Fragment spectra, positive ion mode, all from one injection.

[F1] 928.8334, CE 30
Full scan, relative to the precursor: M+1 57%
strong (>30%): 67.0550 [C5H7+] 69.0706 [C5H9+] 81.0707 [C6H9+] 83.0863 [C6H11+] 95.0864 [C7H11+] 97.1018 [C7H13+] 107.0863 [C8H11+] 109.1021 [C8H13+] 121.1016 [C9H13+] 123.1174 [C9H15+] 135.1169 [C10H15+] 149.1323 [C11H17+] 430.7346 601.5189 629.5496
medium (5-30%): 93.0709 [C7H9+] 603.5392 631.5657
Identity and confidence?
[M+NH4]+ of TG 56:4, C59H106O6 (rule-based lipid annotation). Elutes at 48.0 min.

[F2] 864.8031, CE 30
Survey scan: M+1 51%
strong (>30%): 67.0550 [C5H7+] 69.0708 [C5H9+] 71.0862 [C5H11+] 81.0707 [C6H9+] 83.0862 [C6H11+] 85.1019 [C6H13+] 95.0863 [C7H11+] 97.1017 [C7H13+] 109.1020 [C8H13+] 123.1174 [C9H15+] 565.5192 [C36H69O4+] 577.5239 578.5212 591.5343
medium (5-30%): 91.8977 137.1328 [C10H17+] 443.1806 592.5417
What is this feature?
[M+NH4]+ of TG 51:1, C54H102O6 (rule-based lipid annotation). Only the total of carbons and double bonds is known. Elutes at 48.0 min.

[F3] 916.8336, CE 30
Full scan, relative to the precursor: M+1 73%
strong (>30%): 67.0554 [C5H7+] 81.0708 [C6H9+] 83.0866 [C6H11+] 90.9486 95.0860 [C7H11+] 97.1020 [C7H13+] 116.1143 121.1018 [C9H13+] 123.1179 [C9H15+] 140.8991 248.1954 265.2540 [C18H33O+] 351.9647 484.9833 617.5471 639.6274 864.8888
What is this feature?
Likely formula C58H106O6 ([M+NH4]+, ion C58H110NO6+). Likely class: Glycerolipids. (p = 1.00). Elutes at 48.2 min.

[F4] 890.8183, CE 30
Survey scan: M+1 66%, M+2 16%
strong (>30%): 69.0708 [C5H9+] 81.0707 [C6H9+] 83.0862 [C6H11+] 95.0861 [C7H11+] 97.1019 [C7H13+] 109.1018 [C8H13+] 591.5341 592.5391 603.5387
medium (5-30%): 67.0550 [C5H7+] 71.0864 [C5H11+] 85.1018 [C6H13+] 121.1019 [C9H13+] 123.1174 [C9H15+] 135.1172 [C10H15+] 137.1328 [C10H17+] 265.2534 [C18H33O+] 604.5367
What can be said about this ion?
triacylglycerol; TG 53:2; C56H104O6; [M+NH4]+. Elutes at 48.3 min.

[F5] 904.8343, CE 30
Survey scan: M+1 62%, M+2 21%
strong (>30%): 81.0707 [C6H9+] 83.0864 [C6H11+] 95.0863 [C7H11+] 97.1019 [C7H13+] 109.1018 [C8H13+] 603.5354 [C39H71O4+] 605.5514 [C39H73O4+] 606.5544
medium (5-30%): 67.0551 [C5H7+] 69.0708 [C5H9+] 71.0864 [C5H11+] 85.1021 [C6H13+] 111.1174 [C8H15+] 121.1018 [C9H13+] 123.1174 [C9H15+] 135.1173 [C10H15+] 265.2529 [C18H33O+] 604.5395
Identity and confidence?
triacylglycerol; TG 54:2; C57H106O6; [M+NH4]+. Sum composition; the individual chains are not resolved. Elutes at 48.7 min.

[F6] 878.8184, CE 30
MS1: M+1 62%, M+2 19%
strong (>30%): 71.0864 [C5H11+] 81.0708 [C6H9+] 83.0864 [C6H11+] 85.1021 [C6H13+] 95.0862 [C7H11+] 97.1019 [C7H13+] 109.1018 [C8H13+] 577.5194 [C37H69O4+] 579.5356 [C37H71O4+] 580.5375 605.5529 [C39H73O4+]
medium (5-30%): 67.0552 [C5H7+] 69.0708 [C5H9+] 111.1174 [C8H15+] 123.1173 [C9H15+] 135.1174 [C10H15+] 578.5232 606.5544
Identity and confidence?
[M+NH4]+ of TG 52:1, C55H104O6 (rule-based lipid annotation). Elutes at 48.7 min.

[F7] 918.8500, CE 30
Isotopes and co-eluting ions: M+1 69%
strong (>30%): 95.0859 [C7H11+] 97.1017 [C7H13+] 265.2526 [C18H33O+] 603.5312 619.5686 [C40H75O4+] 620.5682
medium (5-30%): 67.0550 [C5H7+] 71.0862 [C5H11+] 74.9766 81.0708 [C6H9+] 83.0862 [C6H11+] 109.1018 [C8H13+] 121.1021 [C9H13+] 123.1170 [C9H15+] 151.8121 162.8714 584.2443 631.1066
Annotation?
Likely formula C58H108O6 ([M+NH4]+, ion C58H112NO6+). (p = 0.92). Elutes at 48.8 min.

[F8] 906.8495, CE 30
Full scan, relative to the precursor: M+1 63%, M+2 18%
strong (>30%): 71.0862 [C5H11+] 81.0706 [C6H9+] 83.0863 [C6H11+] 95.0861 [C7H11+] 109.1018 [C8H13+] 605.5504 [C39H73O4+] 607.5657
medium (5-30%): 67.0550 [C5H7+] 69.0705 [C5H9+] 85.1020 [C6H13+] 97.1013 [C7H13+] 121.1015 [C9H13+] 123.1174 [C9H15+] 135.1170 [C10H15+] 265.2521 606.5492 608.5682 760.3229
Annotation?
Lipid: TG 54:1 (C57H108O6, [M+NH4]+). Only the total of carbons and double bonds is known. Elutes at 49.3 min.

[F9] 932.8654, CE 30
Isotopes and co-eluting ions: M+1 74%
strong (>30%): 67.0549 [C5H7+] 69.0707 [C5H9+] 81.0707 [C6H9+] 83.0862 [C6H11+] 95.0860 [C7H11+] 97.1014 [C7H13+] 109.1020 [C8H13+] 265.2553 603.5308 633.5829 [C41H77O4+]
medium (5-30%): 71.0862 [C5H11+] 85.1020 [C6H13+] 123.1173 [C9H15+] 135.1165 [C10H15+] 386.2198 452.9449 634.5815 773.1815
What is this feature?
Likely formula C59H110O6 ([M+NH4]+, ion C59H114NO6+). (p = 0.94). Elutes at 49.4 min.

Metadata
Species named by the depositors: Reticulitermes speratus
MS platform: Q Exactive
Sample: tissue: Soldier midgut content; isolate: SMC_MT548; organism: Reticulitermes speratus
Accession: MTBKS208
